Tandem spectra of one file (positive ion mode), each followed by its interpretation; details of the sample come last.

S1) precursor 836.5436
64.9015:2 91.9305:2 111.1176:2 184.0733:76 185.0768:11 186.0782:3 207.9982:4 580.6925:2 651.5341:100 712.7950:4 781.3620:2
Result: PS 40:6, C46H78NO10P, [M+H]+; phosphatidylserine by its class-specific fragments. Elutes at 831 s.

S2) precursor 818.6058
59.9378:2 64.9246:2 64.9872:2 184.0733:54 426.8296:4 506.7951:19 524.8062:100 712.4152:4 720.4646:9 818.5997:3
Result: ether phosphatidylcholine; PC O-40:7; C48H84NO7P; [M+H]+. Elutes at 832 s.

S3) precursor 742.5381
129.8374:4 131.1581:4 149.9990:4 176.9405:4 196.9593:4 251.3158:5 258.1248:4 428.1727:5 487.5526:5 528.7791:51 546.7878:67 601.5181:100[C39H69O4+ (loss of C2H8NO4P)] 712.4287:13
Result: phosphatidylethanolamine; PE 36:3; C41H76NO8P; [M+H]+. Elutes at 833 s.

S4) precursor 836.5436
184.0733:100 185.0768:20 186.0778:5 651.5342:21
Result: Ion C46H79NO10P+, likely [M+H]+ of C46H78NO10P; structure open. Class: Glycerophospholipids. (p = 0.97). Elutes at 834 s.

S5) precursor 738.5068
64.9072:7 65.0351:6 106.9487:8 120.9663:8 146.9652:6 155.9450:7[C2NNaO4P+] 164.0083:100[C2H8NNaO4P+] 433.4599:6 459.5034:6 575.5068:9 597.4844:53[C37H66NaO4+ (loss of C2H8NO4P)] 695.4622:44[C37H69NaO8P+ (loss of C2H5N)] 712.4534:13 738.5018:64[precursor]
Result: Ion C39H74NNaO8P+, likely [M+Na]+ of C39H74NO8P; structure open. (p = 0.91). Elutes at 835 s.

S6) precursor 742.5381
63.9373:4 84.0238:5 84.0642:5 86.9919:4 107.9940:4 249.9894:5 287.1122:5 380.3255:5 393.1645:4 452.8449:4 454.0109:5 456.4995:4 503.2055:4 510.7690:8 528.7781:79 546.7878:100 580.8243:5 601.5198:65[C39H69O4+ (loss of C2H8NO4P)] 644.7649:5 712.4309:8
Result: [M+H]+ of PE 36:3, C41H76NO8P (rule-based lipid annotation). Elutes at 835 s.

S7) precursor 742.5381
74.0289:4 104.8663:5 152.0096:4 211.8463:5 211.8700:45 211.8864:73 211.8984:30 211.9095:38 211.9187:38 211.9281:22 240.7454:4 416.9783:5 528.7774:63 546.7880:100 601.5181:39[C39H69O4+ (loss of C2H8NO4P)]
Result: PE 36:3, C41H76NO8P, [M+H]+; phosphatidylethanolamine by its class-specific fragments. Elutes at 838 s.

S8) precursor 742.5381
55.9026:5 120.0969:6 145.0371:5 151.9709:5 174.1685:6 179.1299:6 222.1981:6 268.8538:6 282.9459:6 435.1662:6 528.7780:71 546.7885:100 594.4285:5[C34H61NO5P+ (loss of C7H16O3)] 600.7928:6 601.5173:30 608.7902:6 627.5353:21 669.2338:6 712.5767:23
Result: PE 36:3, C41H76NO8P, [M+H]+; phosphatidylethanolamine by its class-specific fragments. Elutes at 841 s.

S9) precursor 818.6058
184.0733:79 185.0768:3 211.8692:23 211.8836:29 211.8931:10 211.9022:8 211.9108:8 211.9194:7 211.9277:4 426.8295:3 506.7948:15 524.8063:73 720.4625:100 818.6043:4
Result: [M+H]+ of PC O-40:7, C48H84NO7P (rule-based lipid annotation). Elutes at 844 s.

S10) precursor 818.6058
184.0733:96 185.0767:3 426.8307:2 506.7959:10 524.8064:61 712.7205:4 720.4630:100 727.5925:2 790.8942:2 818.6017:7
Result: [M+H]+ of PC O-40:7, C48H84NO7P (rule-based lipid annotation). Elutes at 847 s.

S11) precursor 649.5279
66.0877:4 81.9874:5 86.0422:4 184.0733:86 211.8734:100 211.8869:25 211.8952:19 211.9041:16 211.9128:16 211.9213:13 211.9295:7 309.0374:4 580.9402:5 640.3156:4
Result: Fragments are those of a sphingomyelin. Mass fits SM 30:0;O2, C35H73N2O6P, as [M+H]+. Elutes at 848 s.

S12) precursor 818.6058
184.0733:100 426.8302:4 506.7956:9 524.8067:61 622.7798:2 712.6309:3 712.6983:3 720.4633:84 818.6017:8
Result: ether phosphatidylcholine; PC O-40:7; C48H84NO7P; [M+H]+. Elutes at 850 s.

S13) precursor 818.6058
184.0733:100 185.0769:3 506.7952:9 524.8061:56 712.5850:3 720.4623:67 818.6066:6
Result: Level 3: PC O-40:7 | C48H84NO7P | [M+H]+. Elutes at 852 s.

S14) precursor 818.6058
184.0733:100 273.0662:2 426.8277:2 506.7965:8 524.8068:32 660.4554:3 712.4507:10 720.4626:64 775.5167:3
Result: [M+H]+ of PC O-40:7, C48H84NO7P (rule-based lipid annotation). Elutes at 855 s.

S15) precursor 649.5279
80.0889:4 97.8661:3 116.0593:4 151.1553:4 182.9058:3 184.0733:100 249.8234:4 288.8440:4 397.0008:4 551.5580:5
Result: Fragments are those of a sphingomyelin. Mass fits SM 30:0;O2, C35H73N2O6P, as [M+H]+. Only the total of carbons and double bonds is known. Elutes at 857 s.

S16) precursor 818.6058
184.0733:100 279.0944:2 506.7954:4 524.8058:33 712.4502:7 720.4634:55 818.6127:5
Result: Level 3: PC O-40:7 | C48H84NO7P | [M+H]+. Elutes at 858 s.

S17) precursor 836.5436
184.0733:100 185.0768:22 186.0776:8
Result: Ion C46H79NO10P+, likely [M+H]+ of C46H78NO10P; structure open. Class: Glycerophospholipids. (p = 0.96). Elutes at 860 s.

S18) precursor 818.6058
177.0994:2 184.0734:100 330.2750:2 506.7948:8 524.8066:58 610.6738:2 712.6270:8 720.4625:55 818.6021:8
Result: Level 3: PC O-40:7 | C48H84NO7P | [M+H]+. Elutes at 861 s.

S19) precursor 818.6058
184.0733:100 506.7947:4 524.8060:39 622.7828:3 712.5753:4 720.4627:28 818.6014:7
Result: [M+H]+ of PC O-40:7, C48H84NO7P (rule-based lipid annotation). Elutes at 864 s.

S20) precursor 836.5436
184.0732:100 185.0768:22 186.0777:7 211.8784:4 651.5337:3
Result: Ion C46H79NO10P+, likely [M+H]+ of C46H78NO10P; structure open. Class: Glycerophospholipids. (p = 0.96). Elutes at 865 s.

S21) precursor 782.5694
86.0969:9[C5H12N+] 146.9817:17[C2H5NaO4P+] 184.0733:100 577.5193:6[C37H69O4+] 593.5496:2 599.5005:32[C37H68NaO4+ (loss of C5H14NO4P)] 723.4929:37[C39H73NaO8P+ (loss of C3H9N)] 782.5668:50[precursor]
Result: Composition C42H82NNaO8P+; not identified further. Class: Glycerophospholipids. (p = 0.97). Elutes at 866 s.

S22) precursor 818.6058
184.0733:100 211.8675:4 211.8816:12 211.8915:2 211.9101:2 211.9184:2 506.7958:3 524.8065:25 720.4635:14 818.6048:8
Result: [M+H]+ of PC O-40:7, C48H84NO7P (rule-based lipid annotation). Elutes at 867 s.

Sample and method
Organism or sample type: Saccharomyces cerevisiae
MS platform: Q Exactive
Study design: Targeted lipidomics validation of LipidCreator transition lists in a yeast lipid matrix. Target lipids were spiked into Saccharomyces cerevisiae extract alongside decoy lipids to assess true and false identifications. No experimental group comparison is designed.
Method: LC-MS PRM, Q Exactive HF, C18 reverse phase
Material: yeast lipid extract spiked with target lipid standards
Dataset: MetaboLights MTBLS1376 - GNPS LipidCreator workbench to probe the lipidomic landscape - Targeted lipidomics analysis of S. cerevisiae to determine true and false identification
Keywords: GNPS Metabolomics MetaboLights
Repository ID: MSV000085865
